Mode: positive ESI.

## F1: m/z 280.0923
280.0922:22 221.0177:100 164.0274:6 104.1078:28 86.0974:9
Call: [M+Na]+ of C8H20NO6P: Glycero-3-phosphocholine, C[N+](C)(C)CCOP(=O)([O-])OCC(O)CO. Class: Glycerophospholipids. RT = 38 s.
Chance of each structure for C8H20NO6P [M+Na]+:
- Glycero-3-phosphocholine, C[N+](C)(C)CCOP(=O)([O-])OCC(O)CO (0.96)
- other (0.04)
Fragment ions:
- 86.0974: C5H12N+
- 104.1078: C5H14NO+ choline
- 221.0177: C5H11NaO6P+
- 280.0922: C8H20NNaO6P+ (precursor)

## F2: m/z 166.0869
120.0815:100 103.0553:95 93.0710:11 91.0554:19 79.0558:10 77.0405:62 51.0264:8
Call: [M+H]+, C9H11NO2, NC(Cc1ccccc1)C(=O)O, Phenylalanine [level 2]. RT = 43 s.
Fragment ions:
- 79.0558: C6H7+
- 91.0554: C7H7+ benzyl/tropylium
- 93.0710: C7H9+
- 103.0553: C8H7+
- 120.0815: C8H10N+ phenylalanine immonium

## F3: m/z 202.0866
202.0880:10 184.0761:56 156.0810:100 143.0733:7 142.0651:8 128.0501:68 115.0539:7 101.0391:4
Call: Level 3: related to the [M+H]+ ion of 2-hydroxy-1-phenyl-5,6,7,8-tetrahydropyrrolizin-3-one, O=C1C(=O)N2CCCC2C1c1ccccc1, with -CH2 (-14.0157 Da). So [M+H]+ of C12H11NO2. Probably one CH2 fewer (demethylated form or lower homolog); the site is not known. The link is tentative. RT = 47 s.
Fragment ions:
- 101.0391: C8H5+
- 115.0539: C9H7+
- 128.0501: C9H6N+
- 142.0651: C10H8N+
- 156.0810: C11H10N+
- 184.0761: C12H10NO+
- 202.0880: C12H12NO2+ (precursor)

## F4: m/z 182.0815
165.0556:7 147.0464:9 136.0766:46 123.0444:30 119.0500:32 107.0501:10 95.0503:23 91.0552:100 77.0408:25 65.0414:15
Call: Tyrosine, C9H11NO3, [M+H]+, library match (level 2). SMILES NC(Cc1ccc(O)cc1)C(=O)O No standard was run, so an isomer is possible. Belongs to Carboxylic acids and derivatives. RT = 60 s.
Fragment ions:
- 91.0552: C7H7+ benzyl/tropylium
- 95.0503: C6H7O+
- 107.0501: C7H7O+ hydroxybenzyl
- 119.0500: C8H7O+
- 123.0444: C7H7O2+
- 136.0766: C8H10NO+ tyrosine immonium
- 165.0556: C9H9O3+

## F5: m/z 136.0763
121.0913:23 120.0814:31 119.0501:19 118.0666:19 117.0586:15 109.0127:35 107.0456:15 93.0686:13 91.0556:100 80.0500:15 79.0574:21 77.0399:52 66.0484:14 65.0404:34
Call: Composition C8H10NO+; not identified further. May be an in-source fragment. RT = 61 s.
Fragment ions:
- 77.0399: C6H5+
- 80.0500: C5H6N+
- 91.0556: C7H7+
- 118.0666: C8H8N+
- 119.0501: C8H7O+

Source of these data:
Source: Homo sapiens
Instrument: Q-Tof Premier
Study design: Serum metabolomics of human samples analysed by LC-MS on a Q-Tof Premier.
Method: Q-Tof Premier
Material: serum
Data set: serum metabolomics
Tags: serum, metabolomics
MassIVE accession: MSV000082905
